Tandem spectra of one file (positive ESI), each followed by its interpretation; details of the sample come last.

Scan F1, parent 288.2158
abundant (50-100%): 214.1791 [C12H24NO2+] 288.2166 [C15H30NO4+ (precursor)] | less abundant (10-50%): 116.0699 [C5H10NO2+] 228.1947 [C13H26NO2+] 270.2414 | low abundance (0-10%): 71.0850 [C5H11+] 102.0542 [C4H8NO2+] 104.0698 130.0856 176.0909 215.1825 229.1981 271.2452
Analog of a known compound (CCCCCCCCCCNC(CC(=O)O)C(=O)O); mass difference +14.0157, +CH2. Formula C15H29NO4, [M+H]+. Treat the relationship as a lead only. Eluted at 5.1 min.

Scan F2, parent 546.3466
abundant (50-100%): 115.0745 [C6H11O2+] | less abundant (10-50%): 89.0590 [C4H9O2+] 133.0850 [C6H13O3+] | low abundance (0-10%): 159.1008 177.1108 514.2487
Ion C24H52NO12+, likely [M+NH4]+ of C24H48O12; structure open. Eluted at 5.7 min.
Ranked candidates for C24H48O12 [M+NH4]+: CC(C)C(=O)OCCOCCOCCOCCOCCOCCOCCOCCOCCOCCO: 34% | CCCC(=O)OCCOCCOCCOCCOCCOCCOCCOCCOCCOCCO (in silico): 9% | C=COCCOCCOCCOCCOCCOCCOCCOCCOCCOCCOCCO: 5% | not listed: 52%

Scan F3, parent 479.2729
abundant (50-100%): 479.2717 [C21H45NaO8P+ (precursor)] | less abundant (10-50%): 399.3055 [C21H44NaO5+] | low abundance (0-10%): 86.0944 124.9989 163.0142 279.0585 [C8H17NaO7P+] 337.2695 355.2799 [C19H40NaO4+] 381.2952 400.3089 419.2539 [C21H40O6P+] 420.2568 461.2607
Ion C21H45NaO8P+, likely [M+Na]+ of C21H45O8P; structure open. Class: Organic phosphoric acids and derivatives. Eluted at 9.3 min.
Ranked candidates for C21H45O8P [M+Na]+: CCCCCCCCCCCCCOCCOCCOCCOCCOP(=O)(O)O: 45% | CC(C)CCCCCCCCCCOCCOCCOCCOCCOP(=O)(O)O (in silico): 6% | not listed: 49%

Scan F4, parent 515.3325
abundant (50-100%): 89.0590 [C4H9O2+] 124.9991 [C2H6O4P+] 169.0251 [C4H10O5P+] | less abundant (10-50%): 71.0849 [C5H11+] 85.1005 [C6H13+] 133.0852 [C6H13O3+] 213.0512 [C6H14O6P+] 231.0617 [C6H16O7P+] 257.0774 [C8H18O7P+] 319.1135 [C10H24O9P+] | low abundance (0-10%): 57.0694 [C4H9+] 97.1005 [C7H13+] 98.9834 [H4O4P+] 143.0097 177.1112 [C8H17O4+] 187.0356 [C4H12O6P+] 275.0877 [C8H20O8P+] 301.1039
Ion C24H52O9P+, likely [M+H]+ of C24H51O9P; structure open. Class: Organic phosphoric acids and derivatives. Eluted at 10.6 min.
Ranked candidates for C24H51O9P [M+H]+: CCCCCCCCCCCCCCOCCOCCOCCOCCOCCOP(=O)(O)O (in silico): 22% | not listed: 78%

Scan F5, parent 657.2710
abundant (50-100%): 281.0979 [C12H18NaO6+] 295.1135 [C13H20NaO6+] 381.1498 [C17H26NaO8+] 385.1446 [C16H26NaO9+] 467.1860 [C21H32NaO10+] | less abundant (10-50%): 195.0616 [C8H12NaO4+] 209.0773 [C9H14NaO4+] 213.0721 [C8H14NaO5+] 299.1084 [C12H20NaO7+] 367.1344 [C16H24NaO8+] 382.1531 468.1898 471.1807 [C20H32NaO11+] 553.2220 [C25H38NaO12+] 557.2161 [C24H38NaO13+] 657.2673 [C29H46NaO15+ (precursor)] | low abundance (0-10%): 386.1478 554.2261
Ion C29H46NaO15+, likely [M+Na]+ of C29H46O15; structure open. Class: Carboxylic acids and derivatives. Eluted at 8.6 min.
Ranked candidates for C29H46O15 [M+Na]+: COC(=O)CC(C)OC(=O)CC(C)OC(=O)CC(C)OC(=O)CC(C)OC(=O)CC(C)OC(=O)CC(C)OC(=O)CC(C)O (in silico): 18% | not listed: 82%

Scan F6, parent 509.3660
abundant (50-100%): 227.1990 [C14H27O2+] | less abundant (10-50%): 429.3153 | low abundance (0-10%): 89.0589 133.0849 323.0846
Ion C26H53O9+, likely [M+H]+ of C26H52O9; structure open. Eluted at 9.8 min.
Ranked candidates for C26H52O9 [M+H]+: CCCCCCCCCCCC(=O)OCCOCCOCCOCCOCCOCCOCCO: 46% | not listed: 54%

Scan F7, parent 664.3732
abundant (50-100%): 117.0538 [C5H9O3+] | less abundant (10-50%): 89.0590 [C4H9O2+] 133.0850 [C6H13O3+] | low abundance (0-10%): 59.0487 [C3H7O+] 87.0433 [C4H7O2+] 103.0752 113.0598 131.0701 147.1013 161.0800 [C7H13O4+] 177.1117
Ion C28H58NO16+, likely [M+NH4]+ of C28H54O16; structure open. Class: Carboxylic acids and derivatives. Eluted at 5.5 min.
Ranked candidates for C28H54O16 [M+NH4]+: COC(=O)COCCOCCOCCOCCOCCOCCOCCOCCOCCOCCOCCOCC(=O)OC: 46% | O=C(O)CCOCCOCCOCCOCCOCCOCCOCCOCCOCCOCCOCCOCCC(=O)O: 20% | not listed: 34%

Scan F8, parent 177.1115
abundant (50-100%): 89.0590 [C4H9O2+] 177.1117 [C8H17O4+ (precursor)] | less abundant (10-50%): 133.0851 [C6H13O3+] | low abundance (0-10%): 87.0436 [C4H7O2+] 105.0692 [C8H9+] 107.0694 [C4H11O3+] 121.0641 121.1007 131.0842 135.0804 145.0278 149.0224 149.0591 149.0699 149.0956 159.0439 159.0799 160.0748
Composition C8H17O4+; not identified further. Eluted at 2.2 min.

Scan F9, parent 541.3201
abundant (50-100%): 215.1266 [C11H19O4+] | low abundance (0-10%): 89.0591 [C4H9O2+] 133.0853 [C6H13O3+] 183.1001 201.1113 [C10H17O4+] 229.1412 245.1355 328.2020 370.2109 388.2184 398.2025 513.1118 523.2192
Composition C25H49O12+; not identified further. Another ion of the same compound would help confirm this. Eluted at 6.6 min.

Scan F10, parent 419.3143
abundant (50-100%): 149.0224 [C8H5O3+] | less abundant (10-50%): 71.0849 [C5H11+] 85.1005 [C6H13+] | low abundance (0-10%): 57.0693 [C4H9+] 69.0693 81.0689 83.0846 95.0847 97.1001 [C7H13+] 109.1000 [C8H13+] 161.1306 165.1263 179.1416 273.2551 291.2660 [C20H35O+] 355.3182
Precursor ion composition C26H43O4+; no structure assigned. Eluted at 11.6 min.

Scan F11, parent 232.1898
abundant (50-100%): 88.0750 [C4H10NO+] 171.1370 [C10H19O2+] 232.1893 [C12H26NO3+ (precursor)] | less abundant (10-50%): 106.0855 [C4H12NO2+] | low abundance (0-10%): 70.0645 [C4H8N+] 127.1109 172.0742
Ion C12H26NO3+, likely [M+H]+ of C12H25NO3; structure open. Class: Fatty Acyls. Eluted at 5.3 min.
Ranked candidates for C12H25NO3 [M+H]+: N,N-bis(2-hydroxyethyl)octanamide, CCCCCCCC(=O)N(CCO)CCO: 41% | 2-(2-hydroxyethylamino)ethyl octanoate, CCCCCCCC(=O)OCCNCCO: 20% | not listed: 39%

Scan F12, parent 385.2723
abundant (50-100%): 249.1833 [C16H25O2+] | less abundant (10-50%): 161.0950 [C11H13O+] 175.1105 [C12H15O+] 217.1572 [C15H21O+] 335.2346 [C24H31O+] 353.2451 [C24H33O2+] | low abundance (0-10%): 97.0640 [C6H9O+] 115.0744 149.0950 [C10H13O+] 157.1004 [C12H13+] 159.1161 [C12H15+] 163.1106 [C11H15O+] 175.1470 [C13H19+] 177.1263 [C12H17O+] 189.1264 [C13H17O+] 199.1471 [C15H19+] 327.2291 [C22H31O2+] 367.2606 [C25H35O2+]
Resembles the [M+H]+ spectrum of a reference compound (CC(CCC(=O)O)C1CCC2C3=CC=C4CC(=O)CCC4(C)C3CCC21C, m/z 371.2581); the precursor differs by +CH2. That gives C25H36O3 ([M+H]+). Suggests one more CH2 (methylated form or homolog). The scaffold is a hypothesis. Eluted at 10.4 min.

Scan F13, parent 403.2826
abundant (50-100%): 335.2348 [C24H31O+] 353.2443 [C24H33O2+] 385.2715 [C25H37O3+] | less abundant (10-50%): 97.0639 [C6H9O+] 109.0639 [C7H9O+] 123.0794 [C8H11O+] 177.1259 [C12H17O+] 229.1573 [C16H21O+] 257.1874 [C18H25O+] 289.2157 325.2491 367.2621 371.2172 | low abundance (0-10%): 121.0633 [C8H9O+] 159.1151 [C12H15+] 161.0939 311.1967 317.2222
Ion C25H39O4+, likely [M+H]+ of C25H38O4; structure open. Class: Steroids and steroid derivatives. Eluted at 9.4 min.
Ranked candidates for C25H38O4 [M+H]+: COC(=O)CCC(C)C1CCC2C3CCC4=CC(=O)CCC4(C)C3CC(O)C12C (in silico): 13% | CC(CCC(=O)O)C1CCC2C3(C)CCC4=CC(=O)CCC4(C)C3CC(O)C12C: 4% | not listed: 83%

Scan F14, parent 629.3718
abundant (50-100%): 215.1263 [C11H19O4+] | less abundant (10-50%): 89.0590 [C4H9O2+] 133.0853 [C6H13O3+] 197.1517 [C12H21O2+] 215.1630 [C12H23O3+] | low abundance (0-10%): 87.0432 111.0796 [C7H11O+] 157.0842 183.0999 [C10H15O3+] 201.1109 [C10H17O4+] 217.0837 245.1365 259.1313 313.1503 329.6620 349.1794 495.1831 501.2606
Ion C29H57O14+, likely [M+H]+ of C29H56O14; structure open. Eluted at 6.7 min.
Ranked candidates for C29H56O14 [M+H]+: O=C(O)CCCCCCCC(=O)OCCOCCOCCOCCOCCOCCOCCOCCOCCOCCO (in silico): 14% | not listed: 86%

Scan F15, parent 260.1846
abundant (50-100%): 99.0433 [C5H7O2+] 260.1842 [C13H26NO4+ (precursor)] | less abundant (10-50%): 201.1112 [C10H17O4+] | low abundance (0-10%): 100.0465 202.1144
Composition C13H26NO4+; not identified further. Eluted at 3.6 min.
Ranked candidates for C13H26NO4 [M]+: [4-carboxy-3-(3-methylbutanoyloxy)butyl]-trimethylazanium, CC(C)CC(=O)OC(CC[N+](C)(C)C)CC(=O)O: 9% | (4-carboxy-3-pentanoyloxybutyl)-trimethylazanium, CCCCC(=O)OC(CC[N+](C)(C)C)CC(=O)O: 5% | not listed: 86%

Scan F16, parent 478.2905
abundant (50-100%): 337.2712 [C21H37O3+] | less abundant (10-50%): 144.1013 [C7H14NO2+] | low abundance (0-10%): 69.8933 106.9421 141.9470 193.7744 278.2927 304.0080 346.0153 376.2408 397.2860 442.7088
lysophosphatidylethanolamine; LPE 18:2; C23H44NO7P; [M+H]+. Eluted at 9.0 min.

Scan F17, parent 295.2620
abundant (50-100%): 245.2249 [C18H29+] 263.2354 [C18H31O+] | less abundant (10-50%): 83.0848 [C6H11+] 95.0847 [C7H11+] 97.1004 [C7H13+] 109.1003 [C8H13+] 121.1003 [C9H13+] 123.1159 [C9H15+] 133.1003 [C10H13+] 135.1159 [C10H15+] 147.1159 [C11H15+] 149.1315 [C11H17+] 161.1315 [C12H17+] 163.1472 [C12H19+] 175.1470 221.2251 [C16H29+] | low abundance (0-10%): 81.0692 [C6H9+] 189.1627
Composition C19H35O2+; not identified further. Class: Fatty Acyls. Eluted at 10.3 min.

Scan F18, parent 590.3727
abundant (50-100%): 159.1006 [C8H15O3+] | less abundant (10-50%): 87.0432 [C4H7O2+] 89.0589 [C4H9O2+] 133.0850 [C6H13O3+] 324.0930 | low abundance (0-10%): 103.0382 [C4H7O3+] 107.0701 131.0700 163.0965 177.1112 [C8H17O4+] 203.1283 323.0882
Ion C26H56NO13+, likely [M+NH4]+ of C26H52O13; structure open. Class: Carboxylic acids and derivatives. Eluted at 6.2 min.
Ranked candidates for C26H52O13 [M+NH4]+: CCCCOC(=O)COCCOCCOCCOCCOCCOCCOCCOCCOCCOCCO (in silico): 14% | not listed: 86%

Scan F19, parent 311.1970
abundant (50-100%): 57.0694 [C4H9+] 71.0849 [C5H11+] 85.1005 [C6H13+] 98.9834 [H4O4P+] 143.0096 [C2H8O5P+] 293.2097 | less abundant (10-50%): 225.1010 311.2000 | low abundance (0-10%): 83.0847 [C6H11+] 91.0535 [C7H7+] 95.0850 [C7H11+] 97.1005 [C7H13+] 99.1162 [C7H15+] 113.1315 [C8H17+] 116.9938 124.9990 [C2H6O4P+] 237.1093 275.1985
Ion C14H32O5P+, likely [M+H]+ of C14H31O5P; structure open. Class: Organic phosphoric acids and derivatives. Eluted at 9.0 min.

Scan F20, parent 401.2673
abundant (50-100%): 383.2562 [C25H35O3+] | less abundant (10-50%): 155.0847 [C12H11+] 325.2146 [C22H29O2+] 384.2595 | low abundance (0-10%): 115.0747 173.0953 [C12H13O+] 183.1160 197.1316 [C15H17+] 209.1318 [C16H17+] 227.1418 [C16H19O+] 247.1679 275.1783 283.2619 293.1887 333.2197 [C24H29O+] 339.2303 351.2302 [C24H31O2+] 365.2460 [C25H33O2+]
Composition C25H37O4+; not identified further. Eluted at 9.2 min.

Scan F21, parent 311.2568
abundant (50-100%): 135.1160 [C10H15+] 247.2407 [C18H31+] 265.2512 [C18H33O+] | less abundant (10-50%): 69.0693 [C5H9+] 81.0692 [C6H9+] 83.0848 [C6H11+] 85.1005 [C6H13+] 95.0848 [C7H11+] 97.1004 [C7H13+] 107.0848 [C8H11+] 109.1004 [C8H13+] 111.1160 [C8H15+] 121.1004 [C9H13+] 123.1161 [C9H15+] 149.1316 [C11H17+] 163.1472 [C12H19+] 177.1626 [C13H21+] 279.2302 [C18H31O2+]
Composition C19H35O3+; not identified further. Eluted at 10.8 min.

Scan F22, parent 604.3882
abundant (50-100%): 129.0902 [C7H13O2+] | less abundant (10-50%): 89.0590 [C4H9O2+] 133.0851 [C6H13O3+] | low abundance (0-10%): 130.0935 173.1163 177.1111
Ion C27H58NO13+, likely [M+NH4]+ of C27H54O13; structure open. Eluted at 6.4 min.
Ranked candidates for C27H54O13 [M+NH4]+: CCC(C)C(=O)OCCOCCOCCOCCOCCOCCOCCOCCOCCOCCOCCO: 23% | CC(C)CC(=O)OCCOCCOCCOCCOCCOCCOCCOCCOCCOCCOCCO (in silico): 6% | CCCCC(=O)OCCOCCOCCOCCOCCOCCOCCOCCOCCOCCOCCO (in silico): 5% | not listed: 66%

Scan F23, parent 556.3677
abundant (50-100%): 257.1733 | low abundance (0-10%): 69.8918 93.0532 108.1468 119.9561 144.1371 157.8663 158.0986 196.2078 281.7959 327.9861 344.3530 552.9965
Not annotated. Eluted at 8.2 min.

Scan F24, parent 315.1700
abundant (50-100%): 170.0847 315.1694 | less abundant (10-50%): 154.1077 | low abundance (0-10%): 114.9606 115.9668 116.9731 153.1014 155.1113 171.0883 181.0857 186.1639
Unknown. Eluted at 9.3 min.

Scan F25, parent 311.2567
abundant (50-100%): 279.2299 [C18H31O2+] 311.2582 [C19H35O3+ (precursor)] | less abundant (10-50%): 71.0840 81.0691 [C6H9+] 85.1003 [C6H13+] 95.0846 [C7H11+] 107.0846 [C8H11+] 109.1002 [C8H13+] 113.0952 [C7H13O+] 121.1003 [C9H13+] 123.1159 [C9H15+] 133.1002 [C10H13+] 135.1157 [C10H15+] 149.1315 [C11H17+] 153.1262 [C10H17O+] 237.1096 243.2090 [C18H27+] 261.2196 [C18H29O+]
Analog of FA 18:2;O; mass difference +14.0157, +CH2. Ion C19H35O3+, neutral C19H34O3. Suggests one more CH2 (methylated form or homolog). The formula is firmer than the structure. Eluted at 10.0 min.

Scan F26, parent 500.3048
abundant (50-100%): 157.0850 [C8H13O3+] | less abundant (10-50%): 89.0590 [C4H9O2+] 113.0588 [C6H9O2+] 133.0850 [C6H13O3+] 372.2356 [C19H34NO6+] | low abundance (0-10%): 87.0436 133.1005 151.1118 169.1212 [C10H17O2+] 177.1112 [C8H17O4+] 213.0747 456.2432 482.2194
Ion C22H46NO11+, likely [M+NH4]+ of C22H42O11; structure open. Eluted at 5.0 min.

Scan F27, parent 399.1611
abundant (50-100%): 295.1134 [C13H20NaO6+] 399.1605 [C17H28NaO9+ (precursor)] | less abundant (10-50%): 209.0772 [C9H14NaO4+] 213.0721 [C8H14NaO5+] 299.1083 [C12H20NaO7+] | low abundance (0-10%): 89.0588 151.0745 195.0617 [C8H12NaO4+] 321.1810 325.1777 335.1620 339.1570 339.1931 353.1716 353.2095 367.1181 381.1665 381.2051
Ion C17H28NaO9+, likely [M+Na]+ of C17H28O9; structure open. Class: Carboxylic acids and derivatives. Eluted at 6.6 min.
Ranked candidates for C17H28O9 [M+Na]+: COC(=O)CC(C)OC(=O)CC(C)OC(=O)CC(C)OC(=O)CC(C)O (in silico): 20% | not listed: 80%

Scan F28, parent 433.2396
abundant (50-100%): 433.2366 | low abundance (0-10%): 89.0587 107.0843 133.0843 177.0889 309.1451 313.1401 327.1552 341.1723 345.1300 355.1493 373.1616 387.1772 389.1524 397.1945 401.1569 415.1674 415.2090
No annotation. Eluted at 6.2 min.

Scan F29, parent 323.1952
abundant (50-100%): 126.0906 [C7H12NO+] 291.1689 [C16H23N2O3+] | less abundant (10-50%): 166.0855 [C9H12NO2+] | low abundance (0-10%): 83.0849 [C6H11+] 198.1117 [C10H16NO3+] 323.1952 [C17H27N2O4+ (precursor)]
Ion C17H27N2O4+, likely [M+H]+ of C17H26N2O4; structure open. Eluted at 5.2 min.

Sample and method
Source given for the study: environmental samples
Mass spectrometer: LTQ Orbitrap Elite
Run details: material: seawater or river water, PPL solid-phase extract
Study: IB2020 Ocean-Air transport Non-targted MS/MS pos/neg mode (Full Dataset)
